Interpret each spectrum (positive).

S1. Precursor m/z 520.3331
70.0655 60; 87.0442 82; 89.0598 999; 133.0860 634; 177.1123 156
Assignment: Composition C22H50NO12+; not identified further. Class: Organooxygen compounds. Observed at 2.9 min.
Peak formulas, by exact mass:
87.0442 = C4H7O2+
89.0598 = C4H9O2+
133.0860 = C6H13O3+
177.1123 = C8H17O4+

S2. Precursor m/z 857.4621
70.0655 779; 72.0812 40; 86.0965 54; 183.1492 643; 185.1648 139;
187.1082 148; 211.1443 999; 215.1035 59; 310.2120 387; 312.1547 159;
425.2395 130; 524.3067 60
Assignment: C38H65N8O14+; most likely C38H64N8O14 as [M+H]+. No structure assigned. Observed at 3.2 min.
Peak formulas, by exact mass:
70.0655 = C4H8N+
72.0812 = C4H10N+
86.0965 = C5H12N+
183.1492 = C10H19N2O+
185.1648 = C10H21N2O+
187.1082 = C8H15N2O3+
211.1443 = C11H19N2O2+
310.2120 = C16H28N3O3+
312.1547 = C14H22N3O5+

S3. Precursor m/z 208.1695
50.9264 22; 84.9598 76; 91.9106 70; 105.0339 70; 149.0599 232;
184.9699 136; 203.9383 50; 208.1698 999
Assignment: Unassigned. Observed at 3.4 min.

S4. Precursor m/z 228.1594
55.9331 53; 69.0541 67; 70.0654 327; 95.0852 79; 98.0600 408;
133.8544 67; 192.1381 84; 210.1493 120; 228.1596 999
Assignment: Composition C12H22NO3+; not identified further. Observed at 3.5 min.
Peak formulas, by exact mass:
70.0654 = C4H8N+
95.0852 = C7H11+
98.0600 = C5H8NO+
192.1381 = C12H18NO+
210.1493 = C12H20NO2+
228.1596 = precursor

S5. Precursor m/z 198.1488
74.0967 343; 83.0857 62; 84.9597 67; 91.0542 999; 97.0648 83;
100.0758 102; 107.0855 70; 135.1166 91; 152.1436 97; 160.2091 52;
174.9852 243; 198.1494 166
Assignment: Composition C11H20NO2+; not identified further. Observed at 3.6 min.
Peak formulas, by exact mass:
74.0967 = C4H12N+
83.0857 = C6H11+
91.0542 = C7H7+
97.0648 = C6H9O+
100.0758 = C5H10NO+
107.0855 = C8H11+
135.1166 = C10H15+
152.1436 = C10H18N+
198.1494 = precursor

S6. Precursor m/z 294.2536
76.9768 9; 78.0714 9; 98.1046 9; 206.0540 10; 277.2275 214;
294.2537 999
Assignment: Composition C17H32N3O+; not identified further. Observed at 3.7 min.
Peak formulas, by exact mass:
277.2275 = C17H29N2O+
294.2537 = precursor

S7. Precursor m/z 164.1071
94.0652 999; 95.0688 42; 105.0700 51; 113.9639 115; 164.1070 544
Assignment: C10H14NO+; most likely C10H13NO as [M+H]+. No structure assigned. Observed at 3.7 min.
Peak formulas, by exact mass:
94.0652 = C6H8N+
105.0700 = C8H9+
164.1070 = precursor

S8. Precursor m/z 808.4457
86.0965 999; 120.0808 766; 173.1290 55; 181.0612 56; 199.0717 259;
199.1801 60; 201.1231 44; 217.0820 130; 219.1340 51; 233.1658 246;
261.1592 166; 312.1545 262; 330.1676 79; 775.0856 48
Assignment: C38H62N7O12+; most likely C38H61N7O12 as [M+H]+. No structure assigned. Class: Polypeptides. Observed at 3.8 min.
Peak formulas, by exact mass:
86.0965 = C5H12N+
120.0808 = C8H10N+
173.1290 = C8H17N2O2+
181.0612 = C8H9N2O3+
199.0717 = C8H11N2O4+
199.1801 = C11H23N2O+
201.1231 = C9H17N2O3+
217.0820 = C8H13N2O5+
219.1340 = C9H19N2O4+
233.1658 = C14H21N2O+
261.1592 = C15H21N2O2+
330.1676 = C15H20N7O2+

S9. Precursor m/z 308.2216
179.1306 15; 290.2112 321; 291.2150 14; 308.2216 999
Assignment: C18H30NO3+; most likely C18H29NO3 as [M+H]+. No structure assigned. Observed at 4.0 min.
Peak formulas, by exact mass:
290.2112 = C18H28NO2+
308.2216 = precursor
Possible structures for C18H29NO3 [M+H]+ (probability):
1-hydroxy-12-(5-hydroxy-6-methylpyridin-2-yl)dodecan-6-one, Cc1nc(CCCCCCC(=O)CCCCCO)ccc1O, p=0.06
12-(4-hydroxyanilino)dodecanoic acid, O=C(O)CCCCCCCCCCCNc1ccc(O)cc1, p=0.04
O=C(O)CC1(CN2CC3(CCCCC3)CC2=O)CCCCC1, p=0.03
other, p=0.87

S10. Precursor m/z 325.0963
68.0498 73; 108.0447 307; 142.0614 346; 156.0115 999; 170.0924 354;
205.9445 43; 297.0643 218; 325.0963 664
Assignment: C13H17N4O4S+; most likely C13H16N4O4S as [M+H]+. No structure assigned. Class: Benzene and substituted derivatives. Observed at 4.1 min.
Peak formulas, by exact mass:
68.0498 = C4H6N+
108.0447 = C6H6NO+
142.0614 = C5H8N3O2+
156.0115 = C6H6NO2S+
170.0924 = C7H12N3O2+
297.0643 = C11H13N4O4S+
325.0963 = precursor
Possible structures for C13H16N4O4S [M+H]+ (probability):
CCOc1nc(NS(=O)(=O)c2ccc(N)cc2)cc(OC)n1 (in silico), p=0.09
CCOc1cc(NS(=O)(=O)c2ccc(N)cc2)nc(OC)n1 (in silico), p=0.05
CCOc1cc(OC)nc(NS(=O)(=O)c2ccc(N)cc2)n1 (in silico), p=0.03
other, p=0.83

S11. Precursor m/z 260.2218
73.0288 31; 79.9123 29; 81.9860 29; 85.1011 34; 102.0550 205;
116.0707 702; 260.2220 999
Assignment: C14H30NO3+; most likely C14H29NO3 as [M+H]+. No structure assigned. Observed at 4.5 min.
Peak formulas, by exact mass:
73.0288 = C3H5O2+
85.1011 = C6H13+
102.0550 = C4H8NO2+
116.0707 = C5H10NO2+
260.2220 = precursor

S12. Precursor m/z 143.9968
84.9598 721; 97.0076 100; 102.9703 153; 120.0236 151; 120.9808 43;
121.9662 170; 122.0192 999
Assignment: Unassigned. Observed at 4.5 min.

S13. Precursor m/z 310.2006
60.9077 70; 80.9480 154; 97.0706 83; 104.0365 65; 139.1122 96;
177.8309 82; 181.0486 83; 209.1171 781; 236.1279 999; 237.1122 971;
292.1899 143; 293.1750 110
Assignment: Tentative composition C17H28NO4+. Observed at 4.7 min.
Peak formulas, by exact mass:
139.1122 = C9H15O+
209.1171 = C12H17O3+
236.1279 = C13H18NO3+
237.1122 = C13H17O4+
292.1899 = C17H26NO3+
293.1750 = C17H25O4+

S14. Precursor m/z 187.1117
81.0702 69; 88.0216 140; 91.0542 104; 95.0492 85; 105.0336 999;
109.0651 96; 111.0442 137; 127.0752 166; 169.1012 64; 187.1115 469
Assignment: Composition C13H15O+; not identified further. Observed at 5.0 min.
Peak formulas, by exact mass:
81.0702 = C6H9+
91.0542 = C7H7+
95.0492 = C6H7O+
105.0336 = C7H5O+
109.0651 = C7H9O+
169.1012 = C13H13+
187.1115 = precursor

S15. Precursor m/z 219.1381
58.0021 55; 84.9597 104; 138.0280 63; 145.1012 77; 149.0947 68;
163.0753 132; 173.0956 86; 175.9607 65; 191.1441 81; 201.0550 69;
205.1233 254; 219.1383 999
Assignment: Composition C14H19O2+; not identified further. Observed at 5.0 min.
Peak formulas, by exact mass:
145.1012 = C11H13+
163.0753 = C10H11O2+
173.0956 = C12H13O+
191.1441 = C13H19O+
205.1233 = C13H17O2+
219.1383 = precursor
Possible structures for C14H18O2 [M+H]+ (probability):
2,2,7-trimethyl-5,8-dimethylidene-3,4-dihydrochromen-6-ol, C=c1c(O)c(C)c(=C)c2c1CCC(C)(C)O2, p=0.14
other, p=0.86

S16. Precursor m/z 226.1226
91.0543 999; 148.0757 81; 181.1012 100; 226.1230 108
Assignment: Composition C15H16NO+; not identified further. Observed at 5.0 min.
Peak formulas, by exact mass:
91.0543 = C7H7+
148.0757 = C9H10NO+
181.1012 = C14H13+
226.1230 = precursor

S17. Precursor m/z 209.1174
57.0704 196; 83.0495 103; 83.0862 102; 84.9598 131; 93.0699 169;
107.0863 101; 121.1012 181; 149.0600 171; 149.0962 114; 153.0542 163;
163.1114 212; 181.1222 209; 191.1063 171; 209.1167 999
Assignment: Composition C12H17O3+; not identified further. Observed at 5.2 min.
Peak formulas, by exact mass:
57.0704 = C4H9+
83.0495 = C5H7O+
83.0862 = C6H11+
93.0699 = C7H9+
107.0863 = C8H11+
121.1012 = C9H13+
149.0600 = C9H9O2+
149.0962 = C10H13O+
153.0542 = C8H9O3+
163.1114 = C11H15O+
181.1222 = C11H17O2+
191.1063 = C12H15O2+
209.1167 = precursor

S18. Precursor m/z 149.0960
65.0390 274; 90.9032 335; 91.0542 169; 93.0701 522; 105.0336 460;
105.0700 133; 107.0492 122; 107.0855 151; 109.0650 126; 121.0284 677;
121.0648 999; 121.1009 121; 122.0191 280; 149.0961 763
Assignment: Composition C10H13O+; not identified further. Observed at 5.3 min.
Peak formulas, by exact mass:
65.0390 = C5H5+
91.0542 = C7H7+
93.0701 = C7H9+
105.0336 = C7H5O+
105.0700 = C8H9+
107.0492 = C7H7O+
107.0855 = C8H11+
109.0650 = C7H9O+
121.0648 = C8H9O+
121.1009 = C9H13+
149.0961 = precursor

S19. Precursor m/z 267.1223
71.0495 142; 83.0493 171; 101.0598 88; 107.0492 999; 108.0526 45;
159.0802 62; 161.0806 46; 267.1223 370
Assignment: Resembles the [M+H-H2O]+ spectrum of Phomopsolid B (CC=C(C)C(=O)OC1C=CC(=O)OC1C=CC(O)C(C)O, m/z 279.1227); the precursor differs by -C. Ion formula C14H19O5+. The link is tentative. Observed at 5.3 min.
Peak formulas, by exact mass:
71.0495 = C4H7O+
83.0493 = C5H7O+
101.0598 = C5H9O2+
107.0492 = C7H7O+
267.1223 = precursor

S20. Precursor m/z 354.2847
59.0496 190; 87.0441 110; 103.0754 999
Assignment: C17H40NO6+; most likely C17H36O6 as [M+NH4]+. No structure assigned. Class: Organooxygen compounds. Observed at 5.7 min.
Peak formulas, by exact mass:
59.0496 = C3H7O+
87.0441 = C4H7O2+
103.0754 = C5H11O2+
Possible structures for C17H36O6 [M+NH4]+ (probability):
CCCCOCCOCCOCOCCOCCOCCCC, p=0.42
other, p=0.58

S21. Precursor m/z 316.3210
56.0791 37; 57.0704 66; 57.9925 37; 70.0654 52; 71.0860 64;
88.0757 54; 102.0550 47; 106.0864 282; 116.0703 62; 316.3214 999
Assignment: Composition C19H42NO2+; not identified further. Observed at 5.9 min.
Peak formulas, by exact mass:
57.0704 = C4H9+
71.0860 = C5H11+
316.3214 = precursor

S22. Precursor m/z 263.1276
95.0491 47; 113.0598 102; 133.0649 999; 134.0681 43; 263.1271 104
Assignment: Composition C15H19O4+; not identified further. Class: Benzene and substituted derivatives. Observed at 5.9 min.
Peak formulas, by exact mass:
95.0491 = C6H7O+
113.0598 = C6H9O2+
133.0649 = C9H9O+
263.1271 = precursor

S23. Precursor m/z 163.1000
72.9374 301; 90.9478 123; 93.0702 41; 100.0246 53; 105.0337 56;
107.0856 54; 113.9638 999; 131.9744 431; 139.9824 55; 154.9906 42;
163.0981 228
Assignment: No confident match or formula. Observed at 5.9 min.

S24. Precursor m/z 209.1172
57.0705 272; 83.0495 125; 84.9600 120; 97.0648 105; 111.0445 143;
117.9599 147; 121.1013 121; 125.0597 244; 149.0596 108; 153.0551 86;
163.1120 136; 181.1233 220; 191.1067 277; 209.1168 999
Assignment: Composition C12H17O3+; not identified further. Observed at 6.0 min.
Peak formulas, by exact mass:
57.0705 = C4H9+
83.0495 = C5H7O+
97.0648 = C6H9O+
111.0445 = C6H7O2+
121.1013 = C9H13+
125.0597 = C7H9O2+
149.0596 = C9H9O2+
153.0551 = C8H9O3+
163.1120 = C11H15O+
181.1233 = C11H17O2+
191.1067 = C12H15O2+
209.1168 = precursor

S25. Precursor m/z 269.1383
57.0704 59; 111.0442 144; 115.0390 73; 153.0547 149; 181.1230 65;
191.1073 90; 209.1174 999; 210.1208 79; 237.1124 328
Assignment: C14H21O5+; most likely C14H20O5 as [M+H]+. No structure assigned. Observed at 6.0 min.
Peak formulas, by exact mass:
57.0704 = C4H9+
111.0442 = C6H7O2+
115.0390 = C5H7O3+
153.0547 = C8H9O3+
181.1230 = C11H17O2+
191.1073 = C12H15O2+
209.1174 = C12H17O3+
237.1124 = C13H17O4+
Possible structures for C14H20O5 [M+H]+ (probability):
methyl 5-(4,4-dimethyl-2,6-dioxocyclohexyl)-5-oxopentanoate, COC(=O)CCCC(=O)C1C(=O)CC(C)(C)CC1=O, p=0.18
COC(=O)CC1CCOC(=O)C12CC(C)(C)CC2=O, p=0.12
COC(=O)CCC(O)=C1C(=O)CC(C)(C)C(C)C1=O (in silico), p=0.04
other, p=0.66

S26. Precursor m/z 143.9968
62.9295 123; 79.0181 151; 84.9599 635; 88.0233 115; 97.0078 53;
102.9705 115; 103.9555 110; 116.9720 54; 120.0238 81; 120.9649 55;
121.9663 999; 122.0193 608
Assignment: Unknown. Observed at 6.0 min.

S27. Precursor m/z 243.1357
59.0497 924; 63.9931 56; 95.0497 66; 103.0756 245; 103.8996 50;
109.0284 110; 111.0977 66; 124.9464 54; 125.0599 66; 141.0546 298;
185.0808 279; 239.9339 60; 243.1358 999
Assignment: Composition C14H20NaO2+; not identified further. Another ion of the same compound would help confirm this. Observed at 6.1 min.
Peak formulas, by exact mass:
59.0497 = C3H7O+
95.0497 = C6H7O+
103.0756 = C5H11O2+
109.0284 = C6H5O2+
125.0599 = C7H9O2+
243.1358 = precursor

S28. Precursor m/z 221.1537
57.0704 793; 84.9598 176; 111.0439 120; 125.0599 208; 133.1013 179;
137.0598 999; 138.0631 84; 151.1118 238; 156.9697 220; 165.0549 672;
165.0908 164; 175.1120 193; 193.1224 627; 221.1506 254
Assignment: Composition C14H21O2+; not identified further. Observed at 6.1 min.
Peak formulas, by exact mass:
57.0704 = C4H9+
111.0439 = C6H7O2+
125.0599 = C7H9O2+
133.1013 = C10H13+
137.0598 = C8H9O2+
151.1118 = C10H15O+
165.0908 = C10H13O2+
175.1120 = C12H15O+
193.1224 = C12H17O2+

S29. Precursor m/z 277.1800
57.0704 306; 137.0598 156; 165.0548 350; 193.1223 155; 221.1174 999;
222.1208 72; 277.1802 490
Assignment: C17H25O3+; most likely C17H24O3 as [M+H]+. No structure assigned. Observed at 6.1 min.
Peak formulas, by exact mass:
57.0704 = C4H9+
137.0598 = C8H9O2+
165.0548 = C9H9O3+
193.1223 = C12H17O2+
221.1174 = C13H17O3+
277.1802 = precursor
Possible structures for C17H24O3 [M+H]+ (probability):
1-(3,5-ditert-butyl-4-hydroxyphenyl)propane-1,2-dione, CC(=O)C(=O)c1cc(C(C)(C)C)c(O)c(C(C)(C)C)c1, p=0.10
CC(C)(C)C1=CC(=CC(=O)CO)C=C(C(C)(C)C)C1=O, p=0.03
other, p=0.87

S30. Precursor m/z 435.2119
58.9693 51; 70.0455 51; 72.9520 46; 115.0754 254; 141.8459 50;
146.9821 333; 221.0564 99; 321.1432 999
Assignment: C18H37NaO8P+; most likely C18H37O8P as [M+Na]+. No structure assigned. Class: Organic phosphoric acids and derivatives. Observed at 6.2 min.
Peak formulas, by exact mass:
115.0754 = C6H11O2+
146.9821 = C2H5NaO4P+
321.1432 = C12H27NaO6P+
Possible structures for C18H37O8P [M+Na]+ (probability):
bis(2-butoxyethyl) 2-(4-oxobutoxy)ethyl phosphate, CCCCOCCOP(=O)(OCCOCCCC)OCCOCCCC=O, p=0.11
CCCCOCCOP(=O)(OCCOCCCC)OCCOC(=O)CCC (in silico), p=0.08
CCCCOCCOP(=O)(OCCOCCCC)OCCOC(=O)C(C)C (in silico), p=0.03
other, p=0.78

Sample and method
Mass spectrometer: Q Exactive
Study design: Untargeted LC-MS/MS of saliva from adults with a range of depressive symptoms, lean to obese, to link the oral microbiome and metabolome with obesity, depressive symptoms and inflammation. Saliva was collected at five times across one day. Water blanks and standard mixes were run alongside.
Run type: blank
Data set: SEED - Saliva Dataset
MassIVE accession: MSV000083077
